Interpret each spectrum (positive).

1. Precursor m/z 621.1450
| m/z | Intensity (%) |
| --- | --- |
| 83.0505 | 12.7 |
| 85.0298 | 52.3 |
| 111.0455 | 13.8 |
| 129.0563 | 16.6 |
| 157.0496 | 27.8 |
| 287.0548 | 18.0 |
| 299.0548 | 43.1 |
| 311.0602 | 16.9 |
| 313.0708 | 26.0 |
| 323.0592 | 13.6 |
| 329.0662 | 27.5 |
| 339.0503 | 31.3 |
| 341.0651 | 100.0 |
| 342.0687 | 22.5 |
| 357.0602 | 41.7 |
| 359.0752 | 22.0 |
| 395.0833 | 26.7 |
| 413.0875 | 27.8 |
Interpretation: Ion C28H29O16+, likely [M+H]+ of C28H28O16; structure open. Eluted at 193 s.
Fragment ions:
  157.0496 = C7H9O4+
  287.0548 = C15H11O6+
  299.0548 = C16H11O6+
  311.0602 = C10H15O11+
  313.0708 = C17H13O6+
  329.0662 = C17H13O7+
  339.0503 = C18H11O7+
  341.0651 = C18H13O7+
  357.0602 = C18H13O8+
  359.0752 = C18H15O8+
  395.0833 = C14H19O13+
  413.0875 = C21H17O9+

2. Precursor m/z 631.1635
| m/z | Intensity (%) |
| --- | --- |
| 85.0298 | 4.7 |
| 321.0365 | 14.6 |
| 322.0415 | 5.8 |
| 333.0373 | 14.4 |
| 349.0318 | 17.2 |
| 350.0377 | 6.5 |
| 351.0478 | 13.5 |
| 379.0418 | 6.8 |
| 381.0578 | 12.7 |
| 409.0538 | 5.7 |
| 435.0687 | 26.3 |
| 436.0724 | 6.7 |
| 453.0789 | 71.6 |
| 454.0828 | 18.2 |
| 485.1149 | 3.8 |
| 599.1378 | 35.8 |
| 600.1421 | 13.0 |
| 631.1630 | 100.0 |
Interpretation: Ion C28H32NaO15+, likely [M+Na]+ of C28H32O15; structure open. Eluted at 193 s.
Fragment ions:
  321.0365 = C16H10NaO6+
  333.0373 = C17H10NaO6+
  349.0318 = C17H10NaO7+
  351.0478 = C17H12NaO7+
  379.0418 = C18H12NaO8+
  381.0578 = C18H14NaO8+
  409.0538 = C19H14NaO9+
  435.0687 = C21H16NaO9+
  453.0789 = C21H18NaO10+
  599.1378 = C27H28NaO14+
  631.1630 = C28H32NaO15+ precursor

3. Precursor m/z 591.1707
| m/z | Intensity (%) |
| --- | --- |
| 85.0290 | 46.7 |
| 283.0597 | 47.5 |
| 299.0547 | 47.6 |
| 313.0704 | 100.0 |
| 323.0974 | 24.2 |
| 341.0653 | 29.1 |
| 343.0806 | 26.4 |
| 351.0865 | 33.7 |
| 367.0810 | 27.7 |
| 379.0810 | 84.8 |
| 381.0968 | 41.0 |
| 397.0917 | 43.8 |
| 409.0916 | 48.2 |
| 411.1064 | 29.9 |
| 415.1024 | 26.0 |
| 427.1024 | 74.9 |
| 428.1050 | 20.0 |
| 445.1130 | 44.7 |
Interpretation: Ion C28H31O14+, likely [M+H]+ of C28H30O14; structure open. Likely class: Flavonoids. Eluted at 193 s.
Fragment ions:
  85.0290 = C4H5O2+
  283.0597 = C16H11O5+
  299.0547 = C16H11O6+
  313.0704 = C17H13O6+
  323.0974 = C12H19O10+
  341.0653 = C18H13O7+
  343.0806 = C18H15O7+
  351.0865 = C20H15O6+
  367.0810 = C20H15O7+
  379.0810 = C21H15O7+
  381.0968 = C21H17O7+
  397.0917 = C21H17O8+
  409.0916 = C22H17O8+
  411.1064 = C22H19O8+
  415.1024 = C21H19O9+
  427.1024 = C22H19O9+
  445.1130 = C22H21O10+

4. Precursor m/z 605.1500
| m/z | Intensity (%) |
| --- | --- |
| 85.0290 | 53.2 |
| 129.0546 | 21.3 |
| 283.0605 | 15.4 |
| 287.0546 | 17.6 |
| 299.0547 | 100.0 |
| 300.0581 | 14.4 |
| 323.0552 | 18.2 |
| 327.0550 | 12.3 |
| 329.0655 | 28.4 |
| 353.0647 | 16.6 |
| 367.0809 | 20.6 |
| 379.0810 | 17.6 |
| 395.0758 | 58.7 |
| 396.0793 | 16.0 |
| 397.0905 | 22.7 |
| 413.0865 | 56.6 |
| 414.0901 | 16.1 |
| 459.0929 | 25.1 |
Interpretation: Ion C28H29O15+, likely [M+H]+ of C28H28O15; structure open. Eluted at 194 s.
Fragment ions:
  85.0290 = C4H5O2+
  129.0546 = C6H9O3+
  283.0605 = C16H11O5+
  287.0546 = C15H11O6+
  299.0547 = C16H11O6+
  323.0552 = C18H11O6+
  327.0550 = C10H15O12+
  329.0655 = C17H13O7+
  353.0647 = C19H13O7+
  367.0809 = C20H15O7+
  379.0810 = C21H15O7+
  395.0758 = C21H15O8+
  397.0905 = C21H17O8+
  413.0865 = C21H17O9+
  459.0929 = C22H19O11+

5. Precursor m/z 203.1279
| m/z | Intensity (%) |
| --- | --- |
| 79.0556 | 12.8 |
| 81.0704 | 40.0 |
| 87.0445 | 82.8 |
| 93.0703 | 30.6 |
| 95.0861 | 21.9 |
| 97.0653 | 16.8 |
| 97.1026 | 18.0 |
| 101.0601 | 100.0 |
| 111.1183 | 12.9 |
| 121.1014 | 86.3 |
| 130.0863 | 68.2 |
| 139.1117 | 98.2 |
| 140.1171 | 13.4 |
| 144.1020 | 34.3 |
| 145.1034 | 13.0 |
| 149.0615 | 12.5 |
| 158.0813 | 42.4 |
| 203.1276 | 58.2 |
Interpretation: Composition C10H19O4+; not identified further. Eluted at 194 s.
Fragment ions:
  81.0704 = C6H9+
  87.0445 = C4H7O2+
  93.0703 = C7H9+
  95.0861 = C7H11+
  97.0653 = C6H9O+
  101.0601 = C5H9O2+
  121.1014 = C9H13+
  139.1117 = C9H15O+
  203.1276 = C10H19O4+ precursor

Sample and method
Organism or sample type: Zea mays
Mass spectrometer: Q-Exactive
Method: Q-Exactive LC-MS/MS
Health: infected
Project: 3D-Maize I
Repository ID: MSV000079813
